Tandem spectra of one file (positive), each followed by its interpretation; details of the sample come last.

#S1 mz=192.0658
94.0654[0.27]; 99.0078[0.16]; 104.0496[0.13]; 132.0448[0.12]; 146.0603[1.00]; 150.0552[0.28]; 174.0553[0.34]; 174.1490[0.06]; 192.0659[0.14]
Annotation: Ion formula C10H10NO3+; adduct and structure open. Confidence 1.00. Eluted at 30 s.
Assigned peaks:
94.0654 C6H8N+
99.0078 C4H3O3+
104.0496 C7H6N+
132.0448 C8H6NO+
146.0603 C9H8NO+
150.0552 C8H8NO2+
174.0553 C10H8NO2+
192.0659 C10H10NO3+ (precursor)

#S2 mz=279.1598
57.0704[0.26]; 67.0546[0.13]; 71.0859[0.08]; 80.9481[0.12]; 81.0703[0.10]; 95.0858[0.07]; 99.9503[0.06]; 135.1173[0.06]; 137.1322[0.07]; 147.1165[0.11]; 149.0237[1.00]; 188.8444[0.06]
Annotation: C16H23O4+; most likely C16H22O4 as [M+H]+. No structure assigned. Class: Benzene and substituted derivatives. Confidence 0.98. Eluted at 351 s.
Assigned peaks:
57.0704 C4H9+
67.0546 C5H7+
71.0859 C5H11+
81.0703 C6H9+
95.0858 C7H11+
135.1173 C10H15+
137.1322 C10H17+
147.1165 C11H15+
149.0237 C8H5O3+
Chance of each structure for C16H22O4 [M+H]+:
O=C1CCC2(CC1)OOC1(O2)C2CC3CC(C2)CC1C3 0.14
MEHP, CCCCC(CC)COC(=O)c1ccccc1C(=O)O 0.12
Dibutyl phthalate, CCCCOC(=O)c1ccccc1C(=O)OCCCC 0.09
Octyl hydrogen phthalate, CCCCCCCCOC(=O)c1ccccc1C(=O)O 0.07
Diisobutyl phthalate, CC(C)COC(=O)c1ccccc1C(=O)OCC(C)C 0.06
not listed 0.52

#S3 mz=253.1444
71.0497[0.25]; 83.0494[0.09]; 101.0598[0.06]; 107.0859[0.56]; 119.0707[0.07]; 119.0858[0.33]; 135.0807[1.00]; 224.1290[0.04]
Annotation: C14H21O4+; most likely C14H20O4 as [M+H]+. No structure assigned. Class: Benzene and substituted derivatives. Confidence 0.92. Eluted at 151 s.
Assigned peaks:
71.0497 C4H7O+
83.0494 C5H7O+
101.0598 C5H9O2+
107.0859 C8H11+
119.0707 C5H11O3+
119.0858 C9H11+
135.0807 C9H11O+
Chance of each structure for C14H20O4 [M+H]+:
Cc1ccc(C2OCC(CO)(CO)CO2)cc1C 0.40
not listed 0.60

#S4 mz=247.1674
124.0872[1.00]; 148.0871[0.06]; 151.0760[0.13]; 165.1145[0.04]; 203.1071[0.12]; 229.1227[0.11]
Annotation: Ion formula C12H19N6+; adduct and structure open. Confidence 0.92. Eluted at 171 s.
Assigned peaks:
124.0872 C6H10N3+
148.0871 C8H10N3+
165.1145 C8H13N4+

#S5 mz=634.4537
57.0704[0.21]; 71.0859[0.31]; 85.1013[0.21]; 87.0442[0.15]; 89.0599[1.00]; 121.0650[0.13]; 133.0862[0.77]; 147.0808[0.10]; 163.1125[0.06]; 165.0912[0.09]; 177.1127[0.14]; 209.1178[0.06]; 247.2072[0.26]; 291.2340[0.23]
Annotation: C33H60O10, seen as [M+NH4]+. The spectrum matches Nonoxynol-9, CCCCCCCCCc1ccc(OCCOCCOCCOCCOCCOCCOCCOCCOCCO)cc1 (MSI level 2). Compound class: Phenol ethers. Eluted at 357 s.
Assigned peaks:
57.0704 C4H9+ from *CCCC
71.0859 C5H11+ from *CCCCC
85.1013 C6H13+ from *CCCCCC
87.0442 C4H7O2+
89.0599 C4H9O2+ from *CCOCCO
121.0650 C8H9O+
133.0862 C6H13O3+ from *CCOCCOCCO
147.0808 C10H11O+
163.1125 C11H15O+
165.0912 C10H13O2+
177.1127 C8H17O4+ from *CCOCCOCCOCCO
209.1178 C12H17O3+
247.2072 C17H27O+ from *CCOc1ccc(CCCCCCCCC)cc1
291.2340 C19H31O2+ from *CCOCCOc1ccc(CCCCCCCCC)cc1

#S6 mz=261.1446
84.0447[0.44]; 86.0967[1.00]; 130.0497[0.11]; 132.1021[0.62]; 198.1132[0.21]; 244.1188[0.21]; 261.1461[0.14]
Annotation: Putatively gamma-Glutamylleucine (C11H20N2O5, [M+H]+): C(=O)(CCC(N)C(=O)O)NC(CC(C)C)C(=O)O Regioisomers cannot be ruled out by MS2. (Carboxylic acids and derivatives). Eluted at 51 s.
Assigned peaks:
84.0447 C4H6NO+
86.0967 C5H12N+
130.0497 C5H8NO3+
132.1021 C6H14NO2+
198.1132 C10H16NO3+
244.1188 C11H18NO5+
261.1461 C11H21N2O5+ (precursor)

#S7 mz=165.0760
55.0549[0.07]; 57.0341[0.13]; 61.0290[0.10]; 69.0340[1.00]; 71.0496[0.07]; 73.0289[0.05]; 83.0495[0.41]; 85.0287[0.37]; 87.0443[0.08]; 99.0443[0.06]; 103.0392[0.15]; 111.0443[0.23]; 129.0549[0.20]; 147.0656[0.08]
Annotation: Ion formula C6H13O5+; adduct and structure open. Class: Organooxygen compounds. Confidence 1.00. Eluted at 124 s.
Assigned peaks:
55.0549 C4H7+
57.0341 C3H5O+
61.0290 C2H5O2+
69.0340 C4H5O+
71.0496 C4H7O+
73.0289 C3H5O2+
83.0495 C5H7O+
85.0287 C4H5O2+
87.0443 C4H7O2+
99.0443 C5H7O2+
103.0392 C4H7O3+
111.0443 C6H7O2+
129.0549 C6H9O3+
147.0656 C6H11O4+

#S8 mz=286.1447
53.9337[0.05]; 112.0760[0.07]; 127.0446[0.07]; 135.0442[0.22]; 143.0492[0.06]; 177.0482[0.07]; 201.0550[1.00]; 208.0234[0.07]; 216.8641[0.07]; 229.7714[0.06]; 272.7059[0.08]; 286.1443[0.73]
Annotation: Ion formula C17H20NO3+; adduct and structure open. Class: Benzodioxoles. Confidence 1.00. Eluted at 243 s.
Assigned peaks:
112.0760 C6H10NO+
135.0442 C8H7O2+
143.0492 C10H7O+
201.0550 C12H9O3+
286.1443 C17H20NO3+ (precursor)

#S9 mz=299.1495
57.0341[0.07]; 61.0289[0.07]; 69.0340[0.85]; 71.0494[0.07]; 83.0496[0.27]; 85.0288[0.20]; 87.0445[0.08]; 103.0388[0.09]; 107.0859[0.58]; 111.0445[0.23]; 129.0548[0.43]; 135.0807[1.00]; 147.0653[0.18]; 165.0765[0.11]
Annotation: C15H23O6+; most likely C15H22O6 as [M+H]+. No structure assigned. Confidence 0.98. Eluted at 124 s.
Assigned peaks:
57.0341 C3H5O+
61.0289 C2H5O2+
69.0340 C4H5O+
71.0494 C4H7O+
83.0496 C5H7O+
85.0288 C4H5O2+
87.0445 C4H7O2+
103.0388 C4H7O3+
107.0859 C8H11+
111.0445 C6H7O2+
129.0548 C6H9O3+
135.0807 C9H11O+
147.0653 C6H11O4+
165.0765 C6H13O5+
Chance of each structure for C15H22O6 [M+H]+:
Cc1ccc(C2OCC(O)C(C(O)C(O)CO)O2)cc1C 0.14
Cc1ccc(C2OC(CO)C(O)C(C(O)CO)O2)cc1C 0.11
Cc1ccc(C2OCC(O)C(C(O)C(O)CO)O2)c(C)c1 0.05
not listed 0.70

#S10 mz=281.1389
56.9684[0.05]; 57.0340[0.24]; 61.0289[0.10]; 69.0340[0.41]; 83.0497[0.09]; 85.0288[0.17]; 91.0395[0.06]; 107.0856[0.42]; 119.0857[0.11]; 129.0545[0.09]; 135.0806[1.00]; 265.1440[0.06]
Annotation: Ion formula C15H21O5+; adduct and structure open. Confidence 1.00. Eluted at 262 s.
Assigned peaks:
57.0340 C3H5O+
61.0289 C2H5O2+
69.0340 C4H5O+
83.0497 C5H7O+
85.0288 C4H5O2+
91.0395 C3H7O3+
107.0856 C8H11+
119.0857 C9H11+
129.0545 C6H9O3+
135.0806 C9H11O+
Chance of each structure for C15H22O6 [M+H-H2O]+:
Cc1ccc(C2OC(CO)C(O)C(C(O)CO)O2)cc1C 0.27
Cc1ccc(C2OCC(O)C(C(O)C(O)CO)O2)cc1C 0.09
Cc1ccc(C2OCC(O)C(C(O)C(O)CO)O2)c(C)c1 0.07
not listed 0.57

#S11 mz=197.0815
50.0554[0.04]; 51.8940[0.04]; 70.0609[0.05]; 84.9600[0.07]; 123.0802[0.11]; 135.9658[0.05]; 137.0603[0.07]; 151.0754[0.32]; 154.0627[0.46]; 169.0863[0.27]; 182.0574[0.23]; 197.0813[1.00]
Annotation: C10H13O4+; most likely C10H12O4 as [M+H]+. No structure assigned. Confidence 0.95. Eluted at 153 s.
Assigned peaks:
123.0802 C8H11O+
137.0603 C8H9O2+
151.0754 C9H11O2+
154.0627 C8H10O3+•
169.0863 C9H13O3+
182.0574 C9H10O4+•
197.0813 C10H13O4+ (precursor)
Chance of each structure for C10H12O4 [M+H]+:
2,6-dimethoxy-3,5-dimethylcyclohexa-2,5-diene-1,4-dione, COC1=C(C)C(=O)C(C)=C(OC)C1=O 0.07
Aurantiogliocladin, COC1=C(OC)C(=O)C(C)=C(C)C1=O 0.05
4,5-dimethoxy-3,6-dimethylcyclohexa-3,5-diene-1,2-dione, COC1=C(C)C(=O)C(=O)C(C)=C1OC 0.04
not listed 0.84

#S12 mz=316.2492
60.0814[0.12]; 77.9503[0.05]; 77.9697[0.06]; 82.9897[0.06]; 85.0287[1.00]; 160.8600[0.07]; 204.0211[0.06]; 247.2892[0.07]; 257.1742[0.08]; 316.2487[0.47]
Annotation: Lipid: CAR 10:0 (C17H33NO4, [M+H]+). Eluted at 195 s.
Assigned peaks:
60.0814 C3H10N+
85.0287 C4H5O2+
257.1742 C14H25O4+
316.2487 C17H34NO4+ (precursor)

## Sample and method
Species: Homo sapiens
Acquired on: Q Exactive
Preparation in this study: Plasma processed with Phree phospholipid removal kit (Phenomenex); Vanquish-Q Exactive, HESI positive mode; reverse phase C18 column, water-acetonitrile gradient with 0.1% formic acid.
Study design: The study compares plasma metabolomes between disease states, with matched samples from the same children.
Clinical group: Kawasaki disease, acute illness
Material: blood plasma
Extract: methanol-water 4:1
Method: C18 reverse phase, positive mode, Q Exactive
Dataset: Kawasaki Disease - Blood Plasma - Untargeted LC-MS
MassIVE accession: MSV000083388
